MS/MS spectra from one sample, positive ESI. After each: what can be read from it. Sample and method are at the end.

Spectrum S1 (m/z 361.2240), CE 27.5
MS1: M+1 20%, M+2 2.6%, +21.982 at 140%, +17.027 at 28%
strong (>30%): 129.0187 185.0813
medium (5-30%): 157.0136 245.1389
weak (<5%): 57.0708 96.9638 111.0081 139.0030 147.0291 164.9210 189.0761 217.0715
Neutral formula C18H32O7 ([M+H]+); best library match Tributyl citrate, SMILES CCCCOC(=O)CC(O)(CC(=O)OCCCC)C(=O)OCCCC. Compound class: Organic acids and derivatives > Carboxylic acids and derivatives. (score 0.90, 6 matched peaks). Observed at 0.0 min.
Annotated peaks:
  57.0708 = C4H9+
  111.0081 = C5H3O3+
  129.0187 = C5H5O4+
  157.0136 = C6H5O5+
  185.0813 = C9H13O4+ loss of C9H20O3

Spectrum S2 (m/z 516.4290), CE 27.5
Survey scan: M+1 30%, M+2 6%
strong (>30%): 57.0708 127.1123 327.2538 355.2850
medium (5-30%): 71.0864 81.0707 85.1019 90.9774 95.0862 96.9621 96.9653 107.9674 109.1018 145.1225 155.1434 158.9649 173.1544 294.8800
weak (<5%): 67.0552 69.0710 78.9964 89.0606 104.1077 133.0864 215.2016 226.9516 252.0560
Likely formula C29H54O6 ([M+NH4]+, ion C29H58NO6+). Likely class: Glycerolipids. Confidence 0.99. Observed at 0.0 min.
Annotated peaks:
  57.0708 = C4H9+
  67.0552 = C5H7+
  71.0864 = C5H11+
  81.0707 = C6H9+
  85.1019 = C6H13+
  95.0862 = C7H11+
  109.1018 = C8H13+
  127.1123 = C8H15O+
  145.1225 = C8H17O2+
  155.1434 = C10H19O+
  173.1544 = C10H21O2+
  215.2016 = C13H27O2+
  327.2538 = C19H35O4+ loss of C10H23NO2
  355.2850 = C21H39O4+ loss of C8H19NO2

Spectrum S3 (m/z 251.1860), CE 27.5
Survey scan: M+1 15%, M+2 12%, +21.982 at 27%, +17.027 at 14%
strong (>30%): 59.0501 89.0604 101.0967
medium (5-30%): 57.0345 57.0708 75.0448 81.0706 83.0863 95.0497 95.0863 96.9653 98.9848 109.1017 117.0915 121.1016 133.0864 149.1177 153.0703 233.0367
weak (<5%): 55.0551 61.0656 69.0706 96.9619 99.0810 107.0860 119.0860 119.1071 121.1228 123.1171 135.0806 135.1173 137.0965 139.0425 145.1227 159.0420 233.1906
Likely formula C12H26O5 ([M+H]+, ion C12H27O5+). Confidence 0.98. Observed at 0.1 min.
Annotated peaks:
  57.0345 = C3H5O+ loss of C9H22O4
  57.0708 = C4H9+ loss of C8H18O5
  59.0501 = C3H7O+ loss of C9H20O4
  69.0706 = C5H9+ loss of C7H18O5
  75.0448 = C3H7O2+ loss of C9H20O3
  81.0706 = C6H9+ loss of C6H18O5
  83.0863 = C6H11+ loss of C6H16O5
  89.0604 = C4H9O2+ loss of C8H18O3
  95.0497 = C6H7O+ loss of C6H20O4
  95.0863 = C7H11+ loss of C5H16O5
  101.0967 = C6H13O+ loss of C6H14O4
  109.1017 = C8H13+ loss of C4H14O5
  117.0915 = C6H13O2+ loss of C6H14O3
  119.1071 = C6H15O2+ loss of C6H12O3
  121.1016 = C9H13+ loss of C3H14O5
  133.0864 = C6H13O3+ loss of C6H14O2
  137.0965 = C9H13O+ loss of C3H14O4
  145.1227 = C8H17O2+ loss of C4H10O3
  149.1177 = C7H17O3+ loss of C5H10O2

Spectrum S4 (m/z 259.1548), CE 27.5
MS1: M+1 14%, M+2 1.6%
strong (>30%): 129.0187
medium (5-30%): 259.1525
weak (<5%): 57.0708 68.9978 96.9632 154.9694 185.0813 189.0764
Likely formula C13H22O5 ([M+H]+, ion C13H23O5+). Likely class: Keto acids and derivatives. Confidence 0.97. Observed at 0.1 min.
Annotated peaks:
  57.0708 = C4H9+
  129.0187 = C5H5O4+ loss of C8H18O
  185.0813 = C9H13O4+ loss of C4H10O
  259.1525 = C13H23O5+ (precursor)
Structure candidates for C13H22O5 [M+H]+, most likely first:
  bis(2-methylpropyl) 3-oxopentanedioate, CC(C)COC(=O)CC(=O)CC(=O)OCC(C)C, p=0.07
  dibutyl 3-oxopentanedioate, CCCCOC(=O)CC(=O)CC(=O)OCCCC, p=0.07
  dibutyl 2-acetylpropanedioate, CCCCOC(=O)C(C(C)=O)C(=O)OCCCC, p=0.06
  bis(2-methylpropyl) 2-acetylpropanedioate, CC(=O)C(C(=O)OCC(C)C)C(=O)OCC(C)C, p=0.05
  other, p=0.75

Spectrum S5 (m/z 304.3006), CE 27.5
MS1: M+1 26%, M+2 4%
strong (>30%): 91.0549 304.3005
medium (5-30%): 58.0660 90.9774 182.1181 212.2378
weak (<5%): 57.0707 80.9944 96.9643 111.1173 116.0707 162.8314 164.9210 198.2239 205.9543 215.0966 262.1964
[M]+ of C21H38N: Benzododecinium, CCCCCCCCCCCC[N+](C)(C)Cc1ccccc1, or an isomer much like it. Likely class: Benzene and substituted derivatives. Confidence 0.97. Observed at 0.1 min.
Annotated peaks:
  58.0660 = C3H8N+
  91.0549 = C7H7+
  111.1173 = C8H15+ loss of C13H23N
  212.2378 = C14H30N+ loss of C7H8
  304.3005 = C21H38N+ (precursor)
Structure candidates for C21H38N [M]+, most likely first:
  Benzododecinium, CCCCCCCCCCCC[N+](C)(C)Cc1ccccc1, p=0.97
  other, p=0.03

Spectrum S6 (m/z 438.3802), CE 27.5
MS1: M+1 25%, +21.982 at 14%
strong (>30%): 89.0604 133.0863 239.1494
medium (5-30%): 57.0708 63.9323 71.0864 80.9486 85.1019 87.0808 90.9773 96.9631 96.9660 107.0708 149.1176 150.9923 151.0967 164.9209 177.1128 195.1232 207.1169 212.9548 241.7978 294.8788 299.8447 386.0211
Likely formula C23H48O6 ([M+NH4]+, ion C23H52NO6+). Likely class: Organooxygen compounds. Confidence 0.91. Observed at 0.1 min.
Annotated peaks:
  57.0708 = C4H9+
  71.0864 = C5H11+
  85.1019 = C6H13+
  87.0808 = C5H11O+
  107.0708 = C4H11O3+
  149.1176 = C7H17O3+
  151.0967 = C6H15O4+
  195.1232 = C8H19O5+
  239.1494 = C10H23O6+ loss of C13H29N
Structure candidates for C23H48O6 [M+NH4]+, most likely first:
  2-[2-[2-[2-(2-tridecoxyethoxy)ethoxy]ethoxy]ethoxy]ethanol, CCCCCCCCCCCCCOCCOCCOCCOCCOCCO, p=0.30
  CCCCCCCCCCCC(C)OCCOCCOCCOCCOCCO (in silico), p=0.07
  other, p=0.63

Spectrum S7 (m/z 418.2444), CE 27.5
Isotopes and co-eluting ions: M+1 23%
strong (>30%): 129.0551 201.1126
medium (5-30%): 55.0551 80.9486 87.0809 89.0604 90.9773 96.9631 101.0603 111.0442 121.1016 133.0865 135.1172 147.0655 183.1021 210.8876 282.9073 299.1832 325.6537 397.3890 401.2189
The ion is C20H36NO8+. Confidence 0.99. Observed at 0.2 min.
Annotated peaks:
  55.0551 = C4H7+
  87.0809 = C5H11O+
  89.0604 = C4H9O2+
  101.0603 = C5H9O2+
  111.0442 = C6H7O2+
  121.1016 = C9H13+
  129.0551 = C6H9O3+
  133.0865 = C6H13O3+
  135.1172 = C10H15+
  147.0655 = C6H11O4+
  183.1021 = C10H15O3+
  201.1126 = C10H17O4+
  401.2189 = C20H33O8+ loss of NH3

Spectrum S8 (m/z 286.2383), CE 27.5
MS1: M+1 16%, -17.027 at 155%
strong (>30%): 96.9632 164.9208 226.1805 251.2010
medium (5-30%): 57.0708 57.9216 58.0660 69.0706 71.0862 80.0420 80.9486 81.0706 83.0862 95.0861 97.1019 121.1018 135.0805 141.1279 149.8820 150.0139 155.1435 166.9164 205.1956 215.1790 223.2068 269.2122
The ion is C16H32NO3+. Confidence 0.99. Observed at 0.2 min.
Annotated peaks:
  57.0708 = C4H9+
  69.0706 = C5H9+
  71.0862 = C5H11+
  81.0706 = C6H9+
  83.0862 = C6H11+
  95.0861 = C7H11+ loss of C9H21NO3
  97.1019 = C7H13+ loss of C9H19NO3
  121.1018 = C9H13+ loss of C7H19NO3
  135.0805 = C9H11O+ loss of C7H21NO2
  141.1279 = C9H17O+ loss of C7H15NO2
  155.1435 = C10H19O+ loss of C6H13NO2
  205.1956 = C15H25+ loss of CH7NO3
  223.2068 = C15H27O+ loss of CH5NO2
  226.1805 = C13H24NO2+ loss of C3H8O
  251.2010 = C16H27O2+ loss of H2O + NH3
  269.2122 = C16H29O3+ loss of NH3

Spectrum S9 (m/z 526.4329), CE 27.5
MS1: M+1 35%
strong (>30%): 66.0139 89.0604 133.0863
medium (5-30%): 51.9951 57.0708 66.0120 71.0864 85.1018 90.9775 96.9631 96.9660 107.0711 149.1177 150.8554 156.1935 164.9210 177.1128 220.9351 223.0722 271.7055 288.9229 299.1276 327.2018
Likely formula C27H56O8 ([M+NH4]+, ion C27H60NO8+). Likely class: Organooxygen compounds. Confidence 0.91. Observed at 0.2 min.
Annotated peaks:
  57.0708 = C4H9+
  71.0864 = C5H11+
  85.1018 = C6H13+
  107.0711 = C4H11O3+
  149.1177 = C7H17O3+
  327.2018 = C14H31O8+ loss of C13H29N
Structure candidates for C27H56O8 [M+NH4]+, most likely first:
  CCCCCCCCCCCCCOCCOCCOCCOCCOCCOCCOCCO, p=0.30
  CC(C)CCCCCCCCCCOCCOCCOCCOCCOCCOCCOCCO, p=0.07
  other, p=0.63

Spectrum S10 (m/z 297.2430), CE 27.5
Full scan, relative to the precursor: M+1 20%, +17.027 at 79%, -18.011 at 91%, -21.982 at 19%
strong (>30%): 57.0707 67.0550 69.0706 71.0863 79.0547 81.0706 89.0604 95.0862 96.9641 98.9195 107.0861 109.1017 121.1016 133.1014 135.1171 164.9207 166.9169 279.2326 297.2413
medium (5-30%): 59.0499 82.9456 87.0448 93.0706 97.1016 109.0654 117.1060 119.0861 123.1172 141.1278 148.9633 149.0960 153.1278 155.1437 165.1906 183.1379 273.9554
The ion is C18H33O3+. Confidence 0.99. Observed at 0.3 min.
Annotated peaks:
  57.0707 = C4H9+
  59.0499 = C3H7O+
  67.0550 = C5H7+
  69.0706 = C5H9+
  71.0863 = C5H11+
  79.0547 = C6H7+
  81.0706 = C6H9+
  87.0448 = C4H7O2+
  93.0706 = C7H9+
  95.0862 = C7H11+
  97.1016 = C7H13+
  107.0861 = C8H11+ loss of C10H22O3
  109.0654 = C7H9O+ loss of C11H24O2
  109.1017 = C8H13+ loss of C10H20O3
  119.0861 = C9H11+ loss of C9H22O3
  121.1016 = C9H13+ loss of C9H20O3
  123.1172 = C9H15+ loss of C9H18O3
  133.1014 = C10H13+ loss of C8H20O3
  135.1171 = C10H15+ loss of C8H18O3
  141.1278 = C9H17O+ loss of C9H16O2
  149.0960 = C10H13O+ loss of C8H20O2
  153.1278 = C10H17O+ loss of C8H16O2
  155.1437 = C10H19O+ loss of C8H14O2
  183.1379 = C11H19O2+ loss of C7H14O
  279.2326 = C18H31O2+ loss of H2O
  297.2413 = C18H33O3+ (precursor)

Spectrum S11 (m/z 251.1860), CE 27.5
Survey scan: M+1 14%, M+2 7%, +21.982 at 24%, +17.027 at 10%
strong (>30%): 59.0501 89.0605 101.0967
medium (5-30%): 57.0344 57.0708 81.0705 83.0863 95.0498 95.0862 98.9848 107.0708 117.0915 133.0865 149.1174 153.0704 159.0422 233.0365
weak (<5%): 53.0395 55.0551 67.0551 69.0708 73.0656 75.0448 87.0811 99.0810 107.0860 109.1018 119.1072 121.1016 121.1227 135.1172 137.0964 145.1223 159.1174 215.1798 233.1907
Likely formula C12H26O5 ([M+H]+, ion C12H27O5+). Confidence 0.98. Observed at 0.4 min.
Annotated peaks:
  55.0551 = C4H7+ loss of C8H20O5
  57.0344 = C3H5O+ loss of C9H22O4
  57.0708 = C4H9+ loss of C8H18O5
  59.0501 = C3H7O+ loss of C9H20O4
  67.0551 = C5H7+ loss of C7H20O5
  73.0656 = C4H9O+ loss of C8H18O4
  75.0448 = C3H7O2+ loss of C9H20O3
  81.0705 = C6H9+ loss of C6H18O5
  83.0863 = C6H11+ loss of C6H16O5
  89.0605 = C4H9O2+ loss of C8H18O3
  95.0498 = C6H7O+ loss of C6H20O4
  95.0862 = C7H11+ loss of C5H16O5
  101.0967 = C6H13O+ loss of C6H14O4
  107.0708 = C4H11O3+ loss of C8H16O2
  107.0860 = C8H11+ loss of C4H16O5
  117.0915 = C6H13O2+ loss of C6H14O3
  119.1072 = C6H15O2+ loss of C6H12O3
  121.1016 = C9H13+ loss of C3H14O5
  133.0865 = C6H13O3+ loss of C6H14O2
  137.0964 = C9H13O+ loss of C3H14O4
  149.1174 = C7H17O3+ loss of C5H10O2

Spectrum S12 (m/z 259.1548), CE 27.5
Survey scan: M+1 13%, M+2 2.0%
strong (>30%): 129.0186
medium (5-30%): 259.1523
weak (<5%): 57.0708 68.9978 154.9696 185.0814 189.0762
Likely formula C13H22O5 ([M+H]+, ion C13H23O5+). Likely class: Keto acids and derivatives. Confidence 0.97. Observed at 0.4 min.
Annotated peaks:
  57.0708 = C4H9+
  129.0186 = C5H5O4+ loss of C8H18O
  185.0814 = C9H13O4+ loss of C4H10O
  259.1523 = C13H23O5+ (precursor)
Structure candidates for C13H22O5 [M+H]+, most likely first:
  bis(2-methylpropyl) 3-oxopentanedioate, CC(C)COC(=O)CC(=O)CC(=O)OCC(C)C, p=0.07
  dibutyl 3-oxopentanedioate, CCCCOC(=O)CC(=O)CC(=O)OCCCC, p=0.07
  dibutyl 2-acetylpropanedioate, CCCCOC(=O)C(C(C)=O)C(=O)OCCCC, p=0.06
  bis(2-methylpropyl) 2-acetylpropanedioate, CC(=O)C(C(=O)OCC(C)C)C(=O)OCC(C)C, p=0.05
  other, p=0.75

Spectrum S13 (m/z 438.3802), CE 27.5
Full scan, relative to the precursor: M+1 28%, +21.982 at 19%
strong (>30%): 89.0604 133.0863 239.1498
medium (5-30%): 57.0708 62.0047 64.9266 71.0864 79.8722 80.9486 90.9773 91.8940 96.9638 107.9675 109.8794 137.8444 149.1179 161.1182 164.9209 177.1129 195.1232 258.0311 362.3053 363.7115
Likely formula C23H48O6 ([M+NH4]+, ion C23H52NO6+). Likely class: Organooxygen compounds. Confidence 0.90. Observed at 0.5 min.
Annotated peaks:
  57.0708 = C4H9+
  71.0864 = C5H11+
  149.1179 = C7H17O3+
  161.1182 = C8H17O3+
  195.1232 = C8H19O5+
  239.1498 = C10H23O6+ loss of C13H29N
Structure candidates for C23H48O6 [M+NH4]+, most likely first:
  2-[2-[2-[2-(2-tridecoxyethoxy)ethoxy]ethoxy]ethoxy]ethanol, CCCCCCCCCCCCCOCCOCCOCCOCCOCCO, p=0.30
  CCCCCCCCCCCC(C)OCCOCCOCCOCCOCCO (in silico), p=0.07
  other, p=0.63

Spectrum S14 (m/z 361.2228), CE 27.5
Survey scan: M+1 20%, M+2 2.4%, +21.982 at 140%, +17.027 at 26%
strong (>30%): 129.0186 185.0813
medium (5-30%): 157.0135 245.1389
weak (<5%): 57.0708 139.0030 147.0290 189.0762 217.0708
[M+H]+, C18H32O7, CCCCOC(=O)CC(O)(CC(=O)OCCCC)C(=O)OCCCC, Tributyl citrate [level 2]. (Carboxylic acids and derivatives). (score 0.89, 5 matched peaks). Observed at 0.5 min.
Annotated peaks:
  57.0708 = C4H9+
  129.0186 = C5H5O4+
  157.0135 = C6H5O5+
  185.0813 = C9H13O4+ loss of C9H20O3

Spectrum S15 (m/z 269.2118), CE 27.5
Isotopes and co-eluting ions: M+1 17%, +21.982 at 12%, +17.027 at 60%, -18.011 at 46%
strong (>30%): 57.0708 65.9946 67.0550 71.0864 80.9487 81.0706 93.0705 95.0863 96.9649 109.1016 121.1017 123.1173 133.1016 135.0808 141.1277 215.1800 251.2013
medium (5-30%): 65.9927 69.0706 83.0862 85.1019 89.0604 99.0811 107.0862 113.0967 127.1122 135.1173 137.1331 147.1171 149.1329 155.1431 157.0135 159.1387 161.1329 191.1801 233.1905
The ion is C16H29O3+. Confidence 0.94. Observed at 0.6 min.
Annotated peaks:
  57.0708 = C4H9+
  67.0550 = C5H7+
  69.0706 = C5H9+
  71.0864 = C5H11+ loss of C11H18O3
  81.0706 = C6H9+ loss of C10H20O3
  83.0862 = C6H11+ loss of C10H18O3
  85.1019 = C6H13+ loss of C10H16O3
  93.0705 = C7H9+ loss of C9H20O3
  95.0863 = C7H11+ loss of C9H18O3
  99.0811 = C6H11O+ loss of C10H18O2
  107.0862 = C8H11+ loss of C8H18O3
  109.1016 = C8H13+ loss of C8H16O3
  113.0967 = C7H13O+ loss of C9H16O2
  121.1017 = C9H13+ loss of C7H16O3
  123.1173 = C9H15+ loss of C7H14O3
  127.1122 = C8H15O+ loss of C8H14O2
  133.1016 = C10H13+ loss of C6H16O3
  135.0808 = C9H11O+ loss of C7H18O2
  135.1173 = C10H15+ loss of C6H14O3
  137.1331 = C10H17+ loss of C6H12O3
  141.1277 = C9H17O+ loss of C7H12O2
  147.1171 = C11H15+ loss of C5H14O3
  149.1329 = C11H17+ loss of C5H12O3
  155.1431 = C10H19O+ loss of C6H10O2
  159.1387 = C9H19O2+ loss of C7H10O
  191.1801 = C14H23+ loss of C2H6O3
  215.1800 = C16H23+ loss of 3 H2O
  233.1905 = C16H25O+ loss of 2 H2O
  251.2013 = C16H27O2+ loss of H2O

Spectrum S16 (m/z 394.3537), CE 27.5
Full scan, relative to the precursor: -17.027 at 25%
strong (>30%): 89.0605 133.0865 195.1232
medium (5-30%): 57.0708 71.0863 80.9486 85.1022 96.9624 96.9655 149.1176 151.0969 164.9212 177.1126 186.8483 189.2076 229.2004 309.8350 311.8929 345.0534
Likely formula C21H44O5 ([M+NH4]+, ion C21H48NO5+). Likely class: Organooxygen compounds. Confidence 0.92. Observed at 0.6 min.
Annotated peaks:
  57.0708 = C4H9+
  71.0863 = C5H11+
  85.1022 = C6H13+
  149.1176 = C7H17O3+
  151.0969 = C6H15O4+
  195.1232 = C8H19O5+ loss of C13H29N
Structure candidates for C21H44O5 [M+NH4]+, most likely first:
  2-[2-[2-(2-tridecoxyethoxy)ethoxy]ethoxy]ethanol, CCCCCCCCCCCCCOCCOCCOCCOCCO, p=0.08
  2-[2-[2-(2-tridecan-7-yloxyethoxy)ethoxy]ethoxy]ethanol, CCCCCCC(CCCCCC)OCCOCCOCCOCCO, p=0.06
  CCCCCCCCCCCC(C)OCCOCCOCCOCCO (in silico), p=0.04
  other, p=0.82

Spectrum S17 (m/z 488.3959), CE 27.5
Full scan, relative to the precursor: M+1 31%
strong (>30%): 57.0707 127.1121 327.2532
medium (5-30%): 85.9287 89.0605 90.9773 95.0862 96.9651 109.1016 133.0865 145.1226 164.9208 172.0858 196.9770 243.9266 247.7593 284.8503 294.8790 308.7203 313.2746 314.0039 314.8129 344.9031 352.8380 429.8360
Tentative composition C27H54NO6+. Observed at 0.7 min.
Annotated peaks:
  57.0707 = C4H9+
  95.0862 = C7H11+
  109.1016 = C8H13+
  127.1121 = C8H15O+
  145.1226 = C8H17O2+
  313.2746 = C19H37O3+ loss of C8H17NO3
  327.2532 = C19H35O4+ loss of C8H19NO2

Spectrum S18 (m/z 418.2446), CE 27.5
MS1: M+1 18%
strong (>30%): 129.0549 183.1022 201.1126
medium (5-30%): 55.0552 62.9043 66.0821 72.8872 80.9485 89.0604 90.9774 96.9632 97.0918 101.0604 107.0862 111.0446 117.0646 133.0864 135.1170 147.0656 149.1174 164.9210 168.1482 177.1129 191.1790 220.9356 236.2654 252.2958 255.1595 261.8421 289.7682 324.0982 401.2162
The ion is C20H36NO8+. Confidence 0.99. Observed at 0.7 min.
Annotated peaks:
  55.0552 = C4H7+
  89.0604 = C4H9O2+
  101.0604 = C5H9O2+
  107.0862 = C8H11+
  111.0446 = C6H7O2+
  129.0549 = C6H9O3+
  133.0864 = C6H13O3+
  135.1170 = C10H15+
  147.0656 = C6H11O4+
  149.1174 = C7H17O3+
  177.1129 = C8H17O4+
  183.1022 = C10H15O3+
  201.1126 = C10H17O4+
  255.1595 = C14H23O4+ loss of C6H13NO4

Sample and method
Species: Homo sapiens
MS platform: Thermo Q Exactive Orbitrap
Clinical group: healthy
Extract: acetonitrile phase (polar lipids)
Material: adipose tissue
Sample: extraction phase: ACN; sample source: Abdominal WAT; chromatography: Reversed phase; Thermo Accucore C18 (150 x 2.1mm,2.6um)
Project: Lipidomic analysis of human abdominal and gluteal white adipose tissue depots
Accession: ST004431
